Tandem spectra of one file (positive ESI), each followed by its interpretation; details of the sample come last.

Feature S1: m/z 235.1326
235.133/39% = C14H19O3+ precursor
217.122/43% = C14H17O2+ (loss of H2O)
189.127/28% = C13H17O+ (loss of CH2O2)
179.070/100% = C10H11O3+ (loss of C4H8)
175.112/30% = C12H15O+ (loss of C2H4O2)
175.075/38% = C11H11O2+ (loss of C3H8O)
161.060/35%
105.070/33% = C8H9+
81.071/32% = C6H9+
57.071/29%
ID: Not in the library, but it fragments like Eremofortin B (C=C(C)C1CC2(C)C(=CC1=O)C1OC1C(O)C2C) offset by -14.0157 = -CH2. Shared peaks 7, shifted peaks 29. Likely C14H18O3, observed as [M+H]+. Treat the relationship as a lead only. CE 27.5.

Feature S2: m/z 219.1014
219.101/94% = C13H15O3+ precursor
201.091/43% = C13H13O2+ (loss of H2O)
189.091/100% = C12H13O2+ (loss of CH2O)
186.068/22% = C12H10O2+•
174.067/80% = C11H10O2+•
159.080/25% = C11H11O+ (loss of C2H4O2)
157.065/22% = C11H9O+ (loss of C2H6O2)
141.070/37% = C11H9+ (loss of C2H6O3)
131.086/41% = C10H11+ (loss of C3H4O3)
129.070/43% = C10H9+ (loss of C3H6O3)
ID: Ion formula C13H15O3+; adduct and structure open. (p = 1.00). CE 27.5.

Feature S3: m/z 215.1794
215.179/100% = C16H23+ precursor
159.117/22% = C12H15+ (loss of C4H8)
145.101/27% = C11H13+ (loss of C5H10)
133.101/49% = C10H13+ (loss of C6H10)
131.086/23% = C10H11+ (loss of C6H12)
121.101/24% = C9H13+ (loss of C7H10)
119.086/18% = C9H11+ (loss of C7H12)
105.070/18% = C8H9+
95.086/18% = C7H11+
91.055/26% = C7H7+
ID: Ion formula C16H23+; adduct and structure open. (p = 1.00). CE 27.5.

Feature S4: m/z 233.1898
233.190/100% = C16H25O+ precursor
215.179/73% = C16H23+ (loss of H2O)
135.117/41% = C10H15+ (loss of C6H10O)
133.101/38% = C10H13+
121.101/52% = C9H13+
93.070/45% = C7H9+
91.055/28% = C7H7+
81.070/36% = C6H9+
79.055/38% = C6H7+
67.055/38% = C5H7+
ID: Ion formula C16H25O+; adduct and structure open. (p = 1.00). CE 27.5.

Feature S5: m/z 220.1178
220.118/25% = C9H18NO5+ precursor
202.107/30% = C9H16NO4+ (loss of H2O)
184.097/19% = C9H14NO3+ (loss of 2 H2O)
124.076/18% = C7H10NO+ (loss of C2H8O4)
116.034/15% = C4H6NO3+ from *C(=O)NCCC(=O)O
98.024/14% = C4H4NO2+
95.049/8% = C6H7O+
90.055/100% = C3H8NO2+
85.065/11% = C5H9O+
72.045/16% = C3H6NO+
ID: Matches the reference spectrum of pantothenic acid. Formula C9H17NO5, ion [M+H]+, structure CC(C)(CO)C(O)C(=O)NCCC(=O)O. CE 27.5.

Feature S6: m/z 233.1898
233.190/100% = C16H25O+ precursor
215.179/75% = C16H23+ (loss of H2O)
135.117/54% = C10H15+ (loss of C6H10O)
133.101/45% = C10H13+
121.101/55% = C9H13+
93.070/51% = C7H9+
91.055/35% = C7H7+
81.071/45% = C6H9+
79.055/47% = C6H7+
67.055/46% = C5H7+
ID: Ion formula C16H25O+; adduct and structure open. (p = 1.00). CE 27.5.

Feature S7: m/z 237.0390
237.039/39% = C11H9O6+ precursor
219.029/20% = C11H7O5+ (loss of H2O)
209.044/24% = C10H9O5+ (loss of CO)
191.034/100% = C10H7O4+ (loss of CH2O2)
163.039/55% = C9H7O3+ (loss of C2H2O3)
139.039/6% = C7H7O3+ (loss of C4H2O3)
135.044/7% = C8H7O2+
107.049/14% = C7H7O+
79.055/8%
ID: Ion C11H9O6+, likely [M+H]+ of C11H8O6; structure open. (p = 0.96). CE 27.5.

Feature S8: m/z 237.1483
237.148/100% = C14H21O3+ precursor
219.138/61% = C14H19O2+ (loss of H2O)
195.138/36% = C12H19O2+ (loss of C2H2O)
191.143/54% = C13H19O+ (loss of CH2O2)
181.086/21% = C10H13O3+ (loss of C4H8)
135.080/61% = C9H11O+
121.101/34% = C9H13+
107.086/42% = C8H11+
93.070/22% = C7H9+
81.070/22% = C6H9+
ID: Ion C14H21O3+, likely [M+H]+ of C14H20O3; structure open. (p = 0.77). CE 27.5.

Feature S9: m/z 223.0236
223.024/100% = C10H7O6+ precursor
195.029/55% = C9H7O5+ (loss of CO)
177.018/19% = C9H5O4+ (loss of CH2O2)
167.034/16% = C8H7O4+ (loss of C2O2)
149.023/16% = C8H5O3+ (loss of C2H2O3)
139.039/47% = C7H7O3+ (loss of C3O3)
133.028/20% = C8H5O2+ (loss of C2H2O4)
121.029/14% = C7H5O2+
111.044/9%
65.039/11%
ID: Ion C10H7O6+, likely [M+H]+ of C10H6O6; structure open. (p = 0.99). CE 27.5.

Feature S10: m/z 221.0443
221.044/100% = C11H9O5+ precursor
203.034/37% = C11H7O4+ (loss of H2O)
193.049/33% = C10H9O4+ (loss of CO)
177.091/16%
175.039/61% = C10H7O3+ (loss of CH2O2)
147.044/50% = C9H7O2+ (loss of C2H2O3)
131.049/14% = C9H7O+ (loss of C2H2O4)
119.049/35% = C8H7O+
103.055/27% = C8H7+
91.055/40% = C7H7+
ID: Ion C11H9O5+, likely [M+H]+ of C11H8O5; structure open. (p = 0.92). CE 27.5.

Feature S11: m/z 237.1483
237.148/100% = C14H21O3+ precursor
219.138/73% = C14H19O2+ (loss of H2O)
195.138/60% = C12H19O2+ (loss of C2H2O)
191.143/65% = C13H19O+ (loss of CH2O2)
163.148/23% = C12H19+ (loss of C2H2O3)
149.096/19% = C10H13O+ (loss of C4H8O2)
135.080/68% = C9H11O+
121.101/35% = C9H13+
107.086/35% = C8H11+
93.070/15% = C7H9+
ID: Ion C14H21O3+, likely [M+H]+ of C14H20O3; structure open. (p = 0.76). CE 27.5.

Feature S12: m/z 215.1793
215.179/100% = C16H23+ precursor
159.117/22% = C12H15+ (loss of C4H8)
145.101/26% = C11H13+ (loss of C5H10)
133.101/51% = C10H13+ (loss of C6H10)
131.086/23% = C10H11+ (loss of C6H12)
121.101/23% = C9H13+ (loss of C7H10)
119.086/19% = C9H11+ (loss of C7H12)
95.086/21% = C7H11+
91.055/27% = C7H7+
81.070/20% = C6H9+
ID: Ion formula C16H23+; adduct and structure open. (p = 1.00). CE 27.5.

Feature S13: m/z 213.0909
213.091/90% = C14H13O2+ precursor
177.070/8% = C14H9+ (loss of 2 H2O)
167.085/19% = C13H11+ (loss of CH2O2)
165.070/13% = C13H9+ (loss of CH4O2)
152.062/15% = C12H8+•
135.044/100% = C8H7O2+ (loss of C6H6)
121.029/10% = C7H5O2+ (loss of C7H8)
107.049/87% = C7H7O+
103.055/15% = C8H7+
91.055/30% = C7H7+
ID: Ion formula C14H13O2+; adduct and structure open. (p = 1.00). CE 27.5.

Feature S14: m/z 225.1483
207.138/26% = C13H19O2+ (loss of H2O)
149.096/14% = C10H13O+ (loss of C3H8O2)
123.117/51% = C9H15+
123.081/40% = C8H11O+
119.086/12% = C9H11+
95.086/100% = C7H11+
85.029/62% = C4H5O2+
81.071/20% = C6H9+
67.055/27% = C5H7+
59.050/12% = C3H7O+
ID: Ion C13H21O3+, likely [M+H]+ of C13H20O3; structure open. (p = 0.90). CE 27.5.

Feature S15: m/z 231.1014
231.102/56% = C14H15O3+ precursor
185.132/20%
185.096/23% = C13H13O+ (loss of CH2O2)
173.060/100% = C11H9O2+ (loss of C3H6O)
171.080/24% = C12H11O+ (loss of C2H4O2)
147.044/44% = C9H7O2+ (loss of C5H8O)
145.065/42% = C10H9O+ (loss of C4H6O2)
107.049/88% = C7H7O+
95.050/92% = C6H7O+
83.050/26% = C5H7O+
ID: Ion formula C14H15O3+; adduct and structure open. (p = 1.00). CE 27.5.

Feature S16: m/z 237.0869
146.060/100% = C9H8NO+ (loss of C2H5NO3)
128.050/4% = C9H6N+
74.024/7% = C2H4NO2+
56.966/6%
ID: Ion formula C11H13N2O4+; adduct and structure open. (p = 0.99). CE 27.5.
Possible structures for C11H12N2O4 [M+H]+ (probability): 3-(3-hydroxy-2-oxo-2,3-dihydro-1H-indol-3-yl)-alanine, NC(CC1(O)C(=O)Nc2ccccc21)C(=O)O (0.34); O=C(O)C(Cc1c[nH]c2ccc(O)cc12)NO (0.06); Formylkynurenine, NC(CC(=O)c1ccccc1NC=O)C(=O)O (0.04); other (0.56)

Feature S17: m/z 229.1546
229.155/100% = C11H21N2O3+ precursor
183.117/13%
168.093/6%
155.085/5%
143.085/6%
142.086/34% = C7H12NO2+ (loss of C4H9NO)
114.055/4% = C5H8NO2+
70.066/39% = C4H8N+
60.082/8% = C3H10N+
58.066/7% = C3H8N+
ID: Ion formula C11H21N2O3+; adduct and structure open. Class: Carboxylic acids and derivatives. (p = 1.00). CE 27.5.
Possible structures for C11H20N2O3 [M]+ (probability): Tmap, CC(C(=O)N1CCCC1C(=O)[O-])[N+](C)(C)C (0.30); other (0.70)

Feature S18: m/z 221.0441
221.044/100% = C11H9O5+ precursor
203.034/38% = C11H7O4+ (loss of H2O)
193.050/32% = C10H9O4+ (loss of CO)
175.039/61% = C10H7O3+ (loss of CH2O2)
159.044/14% = C10H7O2+ (loss of CH2O3)
147.044/48% = C9H7O2+ (loss of C2H2O3)
131.049/14% = C9H7O+ (loss of C2H2O4)
119.049/35% = C8H7O+
103.055/25% = C8H7+
91.055/39% = C7H7+
ID: Ion C11H9O5+, likely [M+H]+ of C11H8O5; structure open. (p = 0.92). CE 27.5.

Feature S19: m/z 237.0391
237.039/58% = C11H9O6+ precursor
219.029/40% = C11H7O5+ (loss of H2O)
209.044/29% = C10H9O5+ (loss of CO)
191.034/100% = C10H7O4+ (loss of CH2O2)
163.039/89% = C9H7O3+ (loss of C2H2O3)
147.044/13% = C9H7O2+ (loss of C2H2O4)
139.039/11% = C7H7O3+ (loss of C4H2O3)
135.044/16% = C8H7O2+
107.049/16% = C7H7O+
91.055/9% = C7H7+
ID: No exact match. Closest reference: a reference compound, Cc1oc(=O)c2c(O)cc(O)c(C=O)c2c1C ([M+H]+ 235.0601), shifted by +1.9793 (+O -CH2). (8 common, 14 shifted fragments) That gives C11H8O6 ([M+H]+). Treat the relationship as a lead only. CE 27.5.

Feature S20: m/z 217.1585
217.159/100% = C15H21O+ precursor
173.081/37%
155.070/64%
133.101/35% = C10H13+ (loss of C5H8O)
121.101/25% = C9H13+ (loss of C6H8O)
119.086/67% = C9H11+ (loss of C6H10O)
111.044/54%
105.070/34% = C8H9+
83.050/45% = C5H7O+
55.055/31% = C4H7+
ID: Ion formula C15H21O+; adduct and structure open. (p = 1.00). CE 27.5.

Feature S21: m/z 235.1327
235.133/39% = C14H19O3+ precursor
217.122/59% = C14H17O2+ (loss of H2O)
189.127/29% = C13H17O+ (loss of CH2O2)
175.112/43% = C12H15O+ (loss of C2H4O2)
121.065/100% = C8H9O+
109.065/40% = C7H9O+
105.070/44% = C8H9+
93.070/44% = C7H9+
81.071/65% = C6H9+
79.055/38% = C6H7+
ID: Ion formula C14H19O3+; adduct and structure open. (p = 1.00). CE 27.5.

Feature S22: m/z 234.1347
234.135/62% = C11H16N5O+ precursor
136.062/100% = C5H6N5+ (loss of C6H10O)
81.070/5% = C6H9+
ID: Ion formula C11H16N5O+; adduct and structure open. (p = 0.99). CE 27.5.

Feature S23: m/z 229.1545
229.155/100% = C11H21N2O3+ precursor
183.116/3%
142.086/37% = C7H12NO2+ (loss of C4H9NO)
124.076/4% = C7H10NO+
119.019/2%
114.055/4% = C5H8NO2+
95.061/2% = C5H7N2+
70.066/40% = C4H8N+
60.082/8% = C3H10N+
58.066/7% = C3H8N+
ID: Ion formula C11H21N2O3+; adduct and structure open. Class: Carboxylic acids and derivatives. (p = 1.00). CE 27.5.
Possible structures for C11H20N2O3 [M]+ (probability): Tmap, CC(C(=O)N1CCCC1C(=O)[O-])[N+](C)(C)C (0.30); other (0.70)

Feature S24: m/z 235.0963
235.096/11% = C13H15O4+ precursor
175.075/100% = C11H11O2+ (loss of C2H4O2)
135.044/6% = C8H7O2+
119.086/5% = C9H11+
107.049/4% = C7H7O+
ID: Ion C13H15O4+, likely [M+H]+ of C13H14O4; structure open. (p = 0.84). CE 27.5.

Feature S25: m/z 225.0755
225.074/18% = C11H13O5+ precursor
183.065/12% = C9H11O4+ (loss of C2H2O)
179.070/100% = C10H11O3+ (loss of CH2O2)
165.055/12% = C9H9O3+ (loss of C2H4O2)
151.075/28% = C9H11O2+ (loss of C2H2O3)
137.060/33% = C8H9O2+ (loss of C3H4O3)
136.052/14% = C8H8O2+•
123.044/14% = C7H7O2+
95.050/14% = C6H7O+
91.055/21% = C7H7+
ID: Ion C11H13O5+, likely [M+H]+ of C11H12O5; structure open. (p = 0.79). CE 27.5.

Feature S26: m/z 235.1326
235.133/24% = C14H19O3+ precursor
179.107/11% = C11H15O2+ (loss of C3H4O)
163.075/100% = C10H11O2+ (loss of C4H8O)
135.080/75% = C9H11O+
105.070/12% = C8H9+
93.070/22% = C7H9+
91.055/17% = C7H7+
79.055/12% = C6H7+
57.071/17% = C4H9+
55.055/15% = C4H7+
ID: Ion formula C14H19O3+; adduct and structure open. (p = 1.00). CE 27.5.

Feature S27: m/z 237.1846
237.185/23% = C15H25O2+ precursor
219.174/40% = C15H23O+ (loss of H2O)
151.112/24% = C10H15O+ (loss of C5H10O)
149.132/59% = C11H17+ (loss of C4H8O2)
147.117/48% = C11H15+ (loss of C4H10O2)
107.086/24% = C8H11+
93.070/39% = C7H9+
89.060/32%
81.070/23% = C6H9+
71.050/100% = C4H7O+
ID: Ion formula C15H25O2+; adduct and structure open. (p = 1.00). CE 27.5.

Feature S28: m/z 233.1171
233.117/16% = C14H17O3+ precursor
215.107/10% = C14H15O2+ (loss of H2O)
187.112/14% = C13H15O+ (loss of CH2O2)
173.096/100% = C12H13O+ (loss of C2H4O2)
163.112/19% = C11H15O+ (loss of C3H2O2)
159.117/11% = C12H15+ (loss of C2H2O3)
145.101/41% = C11H13+ (loss of C3H4O3)
117.070/9% = C9H9+
105.070/21% = C8H9+
91.055/9% = C7H7+
ID: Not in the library, but it fragments like Leucodin (CC1=C2C(=O)CC(C)=C2C2OC(=O)C(C)C2CC1) offset by -14.0157 = -CH2. 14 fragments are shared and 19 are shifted. Ion C14H17O3+, neutral C14H16O3. Treat the relationship as a lead only. CE 27.5.

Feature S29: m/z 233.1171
233.117/20% = C14H17O3+ precursor
215.107/18% = C14H15O2+ (loss of H2O)
205.050/34%
173.096/100% = C12H13O+ (loss of C2H4O2)
163.112/25% = C11H15O+ (loss of C3H2O2)
159.044/40% = C10H7O2+ (loss of C4H10O)
145.101/44% = C11H13+ (loss of C3H4O3)
131.049/37% = C9H7O+
105.070/55% = C8H9+
91.055/34% = C7H7+
ID: Ion formula C14H17O3+; adduct and structure open. (p = 1.00). CE 27.5.

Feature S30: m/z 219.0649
219.065/60% = C12H11O4+ precursor
201.055/100% = C12H9O3+ (loss of H2O)
191.070/5% = C11H11O3+ (loss of CO)
173.060/66% = C11H9O2+ (loss of CH2O2)
155.060/4%
155.049/4% = C11H7O+ (loss of CH2O2 + H2O)
145.065/59% = C10H9O+ (loss of C2H2O3)
117.070/14% = C9H9+
115.054/12%
91.055/5%
ID: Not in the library, but it fragments like 8,9-epoxy-14-oxo-germacra-1,10E,4,5Z,7,11-trienolide (C=C1C(=O)OC2C=C(C)CCC=C(C=O)C3OC3C12) offset by -42.0470 = -C3H6. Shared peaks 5, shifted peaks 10. Ion C12H11O4+, neutral C12H10O4. Treat the relationship as a lead only. CE 27.5.

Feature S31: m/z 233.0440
233.044/58% = C12H9O5+ precursor
215.034/23% = C12H7O4+ (loss of H2O)
205.049/87% = C11H9O4+ (loss of CO)
191.034/7% = C10H7O4+ (loss of C2H2O)
187.039/41% = C11H7O3+ (loss of CH2O2)
177.055/36% = C10H9O3+ (loss of C2O2)
163.039/25% = C9H7O3+ (loss of C3H2O2)
159.044/100% = C10H7O2+ (loss of C2H2O3)
131.049/83% = C9H7O+
103.055/18% = C8H7+
ID: Ion C12H9O5+, likely [M+H]+ of C12H8O5; structure open. (p = 0.72). CE 27.5.

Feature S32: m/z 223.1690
223.169/33% = C14H23O2+ precursor
167.107/27% = C10H15O2+ (loss of C4H8)
163.148/25% = C12H19+ (loss of C2H4O2)
135.080/25% = C9H11O+ (loss of C5H12O)
121.101/57% = C9H13+
109.101/63% = C8H13+
107.086/88% = C8H11+
95.086/100% = C7H11+
93.070/58% = C7H9+
67.055/25% = C5H7+
ID: Ion formula C14H23O2+; adduct and structure open. (p = 1.00). CE 27.5.

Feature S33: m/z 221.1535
221.154/100% = C14H21O2+ precursor
137.060/52% = C8H9O2+ (loss of C6H12)
121.101/37% = C9H13+
119.086/45% = C9H11+
109.101/44% = C8H13+
83.050/39% = C5H7O+
81.070/80% = C6H9+
79.055/39% = C6H7+
69.034/77% = C4H5O+
55.055/37% = C4H7+
ID: Ion formula C14H21O2+; adduct and structure open. (p = 1.00). CE 27.5.

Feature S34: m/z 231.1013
231.102/52% = C14H15O3+ precursor
185.133/62%
173.060/100% = C11H9O2+ (loss of C3H6O)
147.044/45% = C9H7O2+ (loss of C5H8O)
145.065/41% = C10H9O+ (loss of C4H6O2)
143.085/38% = C11H11+ (loss of C3H4O3)
111.044/38% = C6H7O2+
107.049/100% = C7H7O+
95.050/97% = C6H7O+
83.050/38% = C5H7O+
ID: Ion formula C14H15O3+; adduct and structure open. (p = 1.00). CE 27.5.

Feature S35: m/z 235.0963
235.096/10% = C13H15O4+ precursor
175.075/100% = C11H11O2+ (loss of C2H4O2)
135.044/6% = C8H7O2+
119.086/5% = C9H11+
107.049/5% = C7H7O+
ID: Ion formula C13H15O4+; adduct and structure open. (p = 1.00). CE 27.5.

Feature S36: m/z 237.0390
237.039/38% = C11H9O6+ precursor
219.029/20% = C11H7O5+ (loss of H2O)
209.044/23% = C10H9O5+ (loss of CO)
191.034/100% = C10H7O4+ (loss of CH2O2)
163.039/51% = C9H7O3+ (loss of C2H2O3)
139.039/5% = C7H7O3+ (loss of C4H2O3)
135.044/8% = C8H7O2+
117.034/4% = C8H5O+
107.049/14% = C7H7O+
79.055/8%
ID: Ion C11H9O6+, likely [M+H]+ of C11H8O6; structure open. (p = 0.92). CE 27.5.

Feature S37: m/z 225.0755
225.074/24% = C11H13O5+ precursor
183.065/14% = C9H11O4+ (loss of C2H2O)
179.070/100% = C10H11O3+ (loss of CH2O2)
165.055/17% = C9H9O3+ (loss of C2H4O2)
151.075/27% = C9H11O2+ (loss of C2H2O3)
137.060/34% = C8H9O2+ (loss of C3H4O3)
136.052/14% = C8H8O2+•
123.044/12% = C7H7O2+
95.050/14% = C6H7O+
91.055/18% = C7H7+
ID: Ion C11H13O5+, likely [M+H]+ of C11H12O5; structure open. (p = 0.79). CE 27.5.

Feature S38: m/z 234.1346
234.135/66% = C11H16N5O+ precursor
136.062/100% = C5H6N5+ (loss of C6H10O)
81.071/5% = C6H9+
ID: Ion C11H16N5O+, likely [M+H]+ of C11H15N5O; structure open. (p = 0.98). CE 27.5.
Possible structures for C11H15N5O [M+H]+ (probability): 9-(5-ethyloxolan-2-yl)purin-6-amine, CCC1CCC(n2cnc3c(N)ncnc32)O1 (0.04); 9-[(2R,4S,5R)-4,5-dimethyloxolan-2-yl]purin-6-amine, CC1CC(n2cnc3c(N)ncnc32)OC1C (0.04); 9-[(5R)-3,5-dimethyloxolan-2-yl]purin-6-amine, CC1CC(C)C(n2cnc3c(N)ncnc32)O1 (0.03); other (0.89)

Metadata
Species named by the depositors: Morella rubra
MS platform: Q Exactive
Data set: Reference metabolome of Morella rubra, several tissues, redundant spectra removed
